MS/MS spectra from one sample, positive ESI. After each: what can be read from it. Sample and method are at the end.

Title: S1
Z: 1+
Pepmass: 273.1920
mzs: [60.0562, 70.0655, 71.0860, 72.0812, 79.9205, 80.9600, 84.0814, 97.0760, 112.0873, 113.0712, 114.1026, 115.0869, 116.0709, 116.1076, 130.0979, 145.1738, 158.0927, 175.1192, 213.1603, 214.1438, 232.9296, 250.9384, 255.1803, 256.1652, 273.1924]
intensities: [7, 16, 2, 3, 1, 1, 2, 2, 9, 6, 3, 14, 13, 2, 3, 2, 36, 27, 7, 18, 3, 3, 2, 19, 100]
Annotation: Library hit: Arg-C6:0; C12H24N4O3; [M+H]+; CCCCCC(=O)NC(CCCN=C(N)N)C(=O)O. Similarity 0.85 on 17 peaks. Retention time: 125 s.
Peak formulas, by exact mass: 70.0655 C4H8N+; 71.0860 C5H11+ from *CCCCC; 72.0812 C4H10N+; 97.0760 C5H9N2+; 112.0873 C5H10N3+; 113.0712 C5H9N2O+; 114.1026 C5H12N3+; 115.0869 C5H11N2O+; 116.0709 C5H10NO2+; 116.1076 C6H14NO+ from *NC(=O)CCCCC; 130.0979 C5H12N3O+; 158.0927 C6H12N3O2+ from *C(CCCN=C(N)N)C(=O)O; 175.1192 C6H15N4O2+ from *NC(CCCN=C(N)N)C(=O)O; 213.1603 C11H21N2O2+; 214.1438 C11H20NO3+ from *CCCC(NC(=O)CCCCC)C(=O)O; 256.1652 C12H22N3O3+; 273.1924 C12H25N4O3+ (precursor)

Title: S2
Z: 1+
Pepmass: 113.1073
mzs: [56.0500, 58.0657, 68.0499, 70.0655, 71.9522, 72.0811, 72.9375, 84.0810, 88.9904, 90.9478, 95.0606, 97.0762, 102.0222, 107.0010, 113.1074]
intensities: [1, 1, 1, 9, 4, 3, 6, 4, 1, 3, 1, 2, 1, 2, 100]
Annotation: The ion is C6H13N2+. Retention time: 14 s.
Peak formulas, by exact mass: 56.0500 C3H6N+; 58.0657 C3H8N+; 68.0499 C4H6N+; 70.0655 C4H8N+; 72.0811 C4H10N+; 84.0810 C5H10N+; 97.0762 C5H9N2+; 113.1074 C6H13N2+ (precursor)

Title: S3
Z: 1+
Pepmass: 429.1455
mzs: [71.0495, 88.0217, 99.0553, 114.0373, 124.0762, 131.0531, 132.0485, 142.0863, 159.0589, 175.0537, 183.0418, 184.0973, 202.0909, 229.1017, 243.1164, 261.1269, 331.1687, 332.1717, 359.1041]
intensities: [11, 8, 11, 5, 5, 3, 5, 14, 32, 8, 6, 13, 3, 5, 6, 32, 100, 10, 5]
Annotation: C15H30N2O8PS+; most likely C15H29N2O8PS as [M+H]+. No structure assigned. Retention time: 170 s.
Chance of each structure for C15H29N2O8PS [M+H]+: butanoyl-4'-phosphopantetheine, CCCC(=O)SCCNC(=O)CCNC(=O)C(O)C(C)(C)COP(=O)(O)O (0.48); other (0.52)
Peak formulas, by exact mass: 71.0495 C4H7O+; 88.0217 C3H6NS+; 99.0553 C4H7N2O+; 114.0373 C5H8NS+; 124.0762 C7H10NO+; 132.0485 C5H10NOS+; 142.0863 C7H12NO2+; 159.0589 C6H11N2OS+; 183.0418 C5H12O5P+; 184.0973 C9H14NO3+; 243.1164 C11H19N2O2S+; 261.1269 C11H21N2O3S+; 331.1687 C15H27N2O4S+; 359.1041 C11H24N2O7PS+

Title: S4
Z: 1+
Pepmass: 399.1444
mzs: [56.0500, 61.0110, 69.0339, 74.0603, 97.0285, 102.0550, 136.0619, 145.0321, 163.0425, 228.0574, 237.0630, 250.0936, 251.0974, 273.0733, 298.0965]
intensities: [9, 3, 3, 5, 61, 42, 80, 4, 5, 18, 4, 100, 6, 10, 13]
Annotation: S-adenosyl-L-methionine, C15H22N6O5S, [M+H]+, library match (level 2). SMILES C1(n2cnc3c(N)ncnc32)OC(C[S+](C)CCC(N)C(=O)[O-])C(O)C1O Isomers are not excluded. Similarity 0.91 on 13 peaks. Retention time: 17 s.
Peak formulas, by exact mass: 56.0500 C3H6N+; 61.0110 C2H5S+; 69.0339 C4H5O+; 74.0603 C3H8NO+; 97.0285 C5H5O2+; 102.0550 C4H8NO2+; 136.0619 C5H6N5+ protonated adenine; 145.0321 C6H9O2S+; 163.0425 C6H11O3S+; 250.0936 C10H12N5O3+ from *CC1OC(n2cnc3c(N)ncnc32)C(O)C1O; 298.0965 C11H16N5O3S+

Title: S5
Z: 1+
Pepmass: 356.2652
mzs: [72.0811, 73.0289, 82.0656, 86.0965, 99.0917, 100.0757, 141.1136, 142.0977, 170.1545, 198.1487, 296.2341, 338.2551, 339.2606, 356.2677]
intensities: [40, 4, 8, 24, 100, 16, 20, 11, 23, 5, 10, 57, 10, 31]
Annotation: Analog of leupeptin (CC(=O)NC(CC(C)C)C(=O)NC(CC(C)C)C(=O)NC(C=O)CCCN=C(N)N); mass difference -71.0371, -C3H5NO. Ion C17H34N5O3+, neutral C17H33N5O3. The link is tentative. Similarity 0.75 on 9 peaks. Retention time: 173 s.
Peak formulas, by exact mass: 82.0656 C5H8N+; 86.0965 C5H12N+; 99.0917 C5H11N2+; 100.0757 C5H10NO+; 141.1136 C6H13N4+; 142.0977 C6H12N3O+; 198.1487 C11H20NO2+; 296.2341 C16H30N3O2+; 338.2551 C17H32N5O2+; 356.2677 C17H34N5O3+ (precursor)

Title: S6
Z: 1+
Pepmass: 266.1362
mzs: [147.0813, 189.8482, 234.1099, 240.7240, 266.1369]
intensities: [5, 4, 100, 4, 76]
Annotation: The ion is C12H21NNaO4+. Retention time: 163 s.
Peak formulas, by exact mass: 147.0813 C10H11O+; 234.1099 C11H17NNaO3+; 266.1369 C12H21NNaO4+ (precursor)

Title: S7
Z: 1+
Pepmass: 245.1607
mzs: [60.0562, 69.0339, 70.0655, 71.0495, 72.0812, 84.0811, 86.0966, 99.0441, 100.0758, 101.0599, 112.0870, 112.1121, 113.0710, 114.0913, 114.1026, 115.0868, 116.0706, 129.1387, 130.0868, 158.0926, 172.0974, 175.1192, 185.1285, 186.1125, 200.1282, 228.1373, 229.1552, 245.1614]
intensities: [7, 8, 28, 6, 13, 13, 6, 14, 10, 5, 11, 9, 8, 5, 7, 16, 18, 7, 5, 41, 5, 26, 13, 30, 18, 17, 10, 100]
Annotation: Level 3: C10H20N4O3 | [M+H]+ | C4:0 N-Acyl Arginine or isomer | CCCC(=O)NC(CCCN=C(N)N)C(=O)O. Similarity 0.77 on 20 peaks. Retention time: 24 s.
Peak formulas, by exact mass: 70.0655 C4H8N+; 71.0495 C4H7O+; 72.0812 C4H10N+; 100.0758 C5H10NO+; 112.0870 C5H10N3+; 113.0710 C5H9N2O+; 114.1026 C5H12N3+; 115.0868 C5H11N2O+; 116.0706 C5H10NO2+; 158.0926 C6H12N3O2+; 175.1192 C6H15N4O2+; 185.1285 C9H17N2O2+; 186.1125 C9H16NO3+; 245.1614 C10H21N4O3+ (precursor)

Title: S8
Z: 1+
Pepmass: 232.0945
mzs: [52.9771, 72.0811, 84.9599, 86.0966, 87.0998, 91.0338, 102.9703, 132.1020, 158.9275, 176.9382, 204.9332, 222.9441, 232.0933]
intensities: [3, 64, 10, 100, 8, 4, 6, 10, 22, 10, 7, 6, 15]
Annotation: The ion is C11H15NNaO3+. This ion alone may not settle the call. Retention time: 55 s.
Peak formulas, by exact mass: 72.0811 C4H10N+; 86.0966 C5H12N+; 232.0933 C11H15NNaO3+ (precursor)

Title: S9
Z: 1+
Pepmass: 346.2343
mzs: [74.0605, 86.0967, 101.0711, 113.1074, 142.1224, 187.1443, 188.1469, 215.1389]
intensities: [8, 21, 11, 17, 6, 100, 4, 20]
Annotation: C16H32N3O5+; most likely C16H31N3O5 as [M+H]+. No structure assigned. Likely class: Polypeptides. Retention time: 155 s.
Peak formulas, by exact mass: 74.0605 C3H8NO+; 86.0967 C5H12N+; 101.0711 C4H9N2O+; 113.1074 C6H13N2+; 142.1224 C8H16NO+; 187.1443 C9H19N2O2+; 215.1389 C10H19N2O3+

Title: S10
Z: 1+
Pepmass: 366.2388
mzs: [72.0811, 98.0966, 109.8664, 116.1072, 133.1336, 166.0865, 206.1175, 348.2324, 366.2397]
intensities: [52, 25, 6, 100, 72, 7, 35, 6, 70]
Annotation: C19H32N3O4+; most likely C19H31N3O4 as [M+H]+. No structure assigned. Retention time: 100 s.
Peak formulas, by exact mass: 72.0811 C4H10N+; 98.0966 C6H12N+; 116.1072 C6H14NO+; 133.1336 C6H17N2O+; 166.0865 C9H12NO2+; 206.1175 C12H16NO2+; 366.2397 C19H32N3O4+ (precursor)

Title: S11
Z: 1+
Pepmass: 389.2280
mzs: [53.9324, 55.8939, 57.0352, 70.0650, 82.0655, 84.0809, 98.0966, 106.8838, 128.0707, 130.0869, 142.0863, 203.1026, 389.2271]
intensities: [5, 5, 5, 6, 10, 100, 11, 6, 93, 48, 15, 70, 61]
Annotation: C18H33N2O7+; most likely C18H32N2O7 as [M+H]+. No structure assigned. Likely class: Carboxylic acids and derivatives. Retention time: 113 s.
Peak formulas, by exact mass: 70.0650 C4H8N+; 82.0655 C5H8N+; 84.0809 C5H10N+; 98.0966 C6H12N+; 128.0707 C6H10NO2+; 130.0869 C6H12NO2+; 142.0863 C7H12NO2+; 203.1026 C8H15N2O4+; 389.2271 C18H33N2O7+ (precursor)

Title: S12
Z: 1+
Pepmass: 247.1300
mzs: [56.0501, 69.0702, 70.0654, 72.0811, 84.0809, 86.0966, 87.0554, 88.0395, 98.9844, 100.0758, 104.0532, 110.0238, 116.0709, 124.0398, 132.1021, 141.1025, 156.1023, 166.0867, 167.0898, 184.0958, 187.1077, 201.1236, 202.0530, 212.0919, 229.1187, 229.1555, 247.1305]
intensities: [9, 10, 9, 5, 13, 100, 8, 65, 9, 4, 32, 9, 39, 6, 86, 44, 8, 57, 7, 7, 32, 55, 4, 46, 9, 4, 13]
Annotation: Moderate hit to aspartylleucine, CC(C)CC(NC(=O)C(N)CC(=O)O)C(=O)O; C10H18N2O5 as [M+H]+. The formula is firmer than the structure. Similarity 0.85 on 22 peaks. Retention time: 37 s.
Peak formulas, by exact mass: 56.0501 C3H6N+; 69.0702 C5H9+; 70.0654 C4H8N+; 72.0811 C4H10N+; 84.0809 C5H10N+; 86.0966 C5H12N+; 87.0554 C3H7N2O+; 88.0395 C3H6NO2+; 110.0238 C5H4NO2+; 116.0709 C5H10NO2+; 124.0398 C6H6NO2+; 132.1021 C6H14NO2+; 141.1025 C7H13N2O+; 156.1023 C8H14NO2+; 166.0867 C9H12NO2+; 187.1077 C8H15N2O3+; 201.1236 C9H17N2O3+; 212.0919 C10H14NO4+; 229.1187 C10H17N2O4+; 247.1305 C10H19N2O5+ (precursor)

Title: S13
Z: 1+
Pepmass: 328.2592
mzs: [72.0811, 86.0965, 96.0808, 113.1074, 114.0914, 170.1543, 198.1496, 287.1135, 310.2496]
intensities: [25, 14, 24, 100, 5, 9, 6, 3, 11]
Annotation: C17H34N3O3+; most likely C17H33N3O3 as [M+H]+. No structure assigned. Retention time: 167 s.
Peak formulas, by exact mass: 72.0811 C4H10N+; 86.0965 C5H12N+; 96.0808 C6H10N+; 113.1074 C6H13N2+; 114.0914 C6H12NO+; 170.1543 C10H20NO+; 198.1496 C11H20NO2+; 310.2496 C17H32N3O2+

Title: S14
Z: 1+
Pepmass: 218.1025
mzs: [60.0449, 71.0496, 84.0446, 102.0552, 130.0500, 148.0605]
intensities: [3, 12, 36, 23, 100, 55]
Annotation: C9H16NO5+; most likely C9H15NO5 as [M+H]+. No structure assigned. Retention time: 40 s.
Chance of each structure for C9H15NO5 [M+H]+: 2-(butanoylamino)pentanedioic acid, CCCC(=O)NC(CCC(=O)O)C(=O)O (0.44); other (0.56)
Peak formulas, by exact mass: 71.0496 C4H7O+; 84.0446 C4H6NO+; 102.0552 C4H8NO2+; 130.0500 C5H8NO3+; 148.0605 C5H10NO4+

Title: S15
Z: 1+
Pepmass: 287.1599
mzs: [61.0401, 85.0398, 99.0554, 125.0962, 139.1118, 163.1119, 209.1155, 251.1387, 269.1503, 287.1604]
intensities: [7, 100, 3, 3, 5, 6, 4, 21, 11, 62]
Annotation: C13H23N2O5+; most likely C13H22N2O5 as [M+H]+. No structure assigned. Retention time: 154 s.
Chance of each structure for C13H22N2O5 [M+H]+: O=C(O)CCCCCCCC(C(=O)O)C1CNC(=O)N1 (in silico) (0.13); other (0.87)
Peak formulas, by exact mass: 85.0398 C3H5N2O+; 139.1118 C9H15O+; 163.1119 C11H15O+; 251.1387 C13H19N2O3+; 269.1503 C13H21N2O4+; 287.1604 C13H23N2O5+ (precursor)

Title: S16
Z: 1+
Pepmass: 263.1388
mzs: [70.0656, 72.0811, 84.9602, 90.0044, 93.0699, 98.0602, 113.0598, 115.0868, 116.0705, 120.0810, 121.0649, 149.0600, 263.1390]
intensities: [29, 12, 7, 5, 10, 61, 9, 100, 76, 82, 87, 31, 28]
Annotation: Tentative composition C14H19N2O3+. Likely class: Carboxylic acids and derivatives. Retention time: 137 s.
Peak formulas, by exact mass: 70.0656 C4H8N+; 72.0811 C4H10N+; 93.0699 C7H9+; 98.0602 C5H8NO+; 113.0598 C6H9O2+; 115.0868 C5H11N2O+; 116.0705 C5H10NO2+; 120.0810 C8H10N+; 121.0649 C8H9O+; 149.0600 C9H9O2+; 263.1390 C14H19N2O3+ (precursor)

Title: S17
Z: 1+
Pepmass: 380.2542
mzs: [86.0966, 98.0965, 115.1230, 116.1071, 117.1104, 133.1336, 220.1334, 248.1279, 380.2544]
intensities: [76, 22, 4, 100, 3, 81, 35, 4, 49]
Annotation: Tentative composition C20H34N3O4+. Retention time: 147 s.
Peak formulas, by exact mass: 86.0966 C5H12N+; 98.0965 C6H12N+; 115.1230 C6H15N2+; 116.1071 C6H14NO+; 133.1336 C6H17N2O+; 220.1334 C13H18NO2+; 248.1279 C14H18NO3+; 380.2544 C20H34N3O4+ (precursor)

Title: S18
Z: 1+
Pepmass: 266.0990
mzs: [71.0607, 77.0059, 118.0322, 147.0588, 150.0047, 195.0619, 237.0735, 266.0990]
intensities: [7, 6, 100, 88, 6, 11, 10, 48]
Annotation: C9H20N3O2S2+; most likely C9H19N3O2S2 as [M+H]+. No structure assigned. Likely class: Carboxylic acids and derivatives. Retention time: 154 s.
Chance of each structure for C9H19N3O2S2 [M+H]+: CC(=O)NCCSSCCNC(=O)CCN (in silico) (0.21); other (0.79)
Peak formulas, by exact mass: 71.0607 C3H7N2+; 77.0059 C2H5OS+; 118.0322 C4H8NOS+; 147.0588 C5H11N2OS+; 150.0047 C4H8NOS2+; 195.0619 C6H15N2OS2+; 237.0735 C8H17N2O2S2+; 266.0990 C9H20N3O2S2+ (precursor)

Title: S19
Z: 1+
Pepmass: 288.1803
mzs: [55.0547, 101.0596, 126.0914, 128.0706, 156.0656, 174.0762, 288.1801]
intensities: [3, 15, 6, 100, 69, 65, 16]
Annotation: C14H26NO5+; most likely C14H25NO5 as [M+H]+. No structure assigned. Retention time: 165 s.
Peak formulas, by exact mass: 101.0596 C5H9O2+; 126.0914 C7H12NO+; 128.0706 C6H10NO2+; 156.0656 C7H10NO3+; 174.0762 C7H12NO4+; 288.1801 C14H26NO5+ (precursor)

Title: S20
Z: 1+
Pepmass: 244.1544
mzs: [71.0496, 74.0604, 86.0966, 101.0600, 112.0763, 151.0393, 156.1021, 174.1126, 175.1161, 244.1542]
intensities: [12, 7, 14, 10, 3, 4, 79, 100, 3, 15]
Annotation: The ion is C12H22NO4+. Retention time: 163 s.
Peak formulas, by exact mass: 71.0496 C4H7O+; 74.0604 C3H8NO+; 86.0966 C5H12N+; 101.0600 C5H9O2+; 156.1021 C8H14NO2+; 174.1126 C8H16NO3+; 244.1542 C12H22NO4+ (precursor)

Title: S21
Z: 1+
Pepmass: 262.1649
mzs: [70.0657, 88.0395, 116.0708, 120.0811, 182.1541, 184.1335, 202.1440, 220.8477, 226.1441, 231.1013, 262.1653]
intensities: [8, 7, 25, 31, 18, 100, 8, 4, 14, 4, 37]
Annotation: C12H24NO5+; most likely C12H23NO5 as [M+H]+. No structure assigned. Retention time: 132 s.
Peak formulas, by exact mass: 70.0657 C4H8N+; 88.0395 C3H6NO2+; 116.0708 C5H10NO2+; 120.0811 C8H10N+; 182.1541 C11H20NO+; 184.1335 C10H18NO2+; 202.1440 C10H20NO3+; 226.1441 C12H20NO3+; 262.1653 C12H24NO5+ (precursor)

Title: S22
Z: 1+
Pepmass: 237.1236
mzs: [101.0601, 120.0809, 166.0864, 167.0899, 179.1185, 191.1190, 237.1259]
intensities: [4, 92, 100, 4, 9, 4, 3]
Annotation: C12H17N2O3+; most likely C12H16N2O3 as [M+H]+. No structure assigned. Retention time: 56 s.
Chance of each structure for C12H16N2O3 [M+H]+: Ala-phe, CC(N)C(=O)NC(Cc1ccccc1)C(=O)O (0.15); other (0.85)
Peak formulas, by exact mass: 120.0809 C8H10N+; 166.0864 C9H12NO2+; 179.1185 C10H15N2O+; 237.1259 C12H17N2O3+ (precursor)

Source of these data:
Source: Rattus norvegicus
MS platform: Q Exactive
Preparation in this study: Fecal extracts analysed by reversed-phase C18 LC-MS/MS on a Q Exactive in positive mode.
Run details: treatment: prebiotic diet; material: feces; setting: normal light-dark cycle
Study: ONR Primary - Rat - fecal
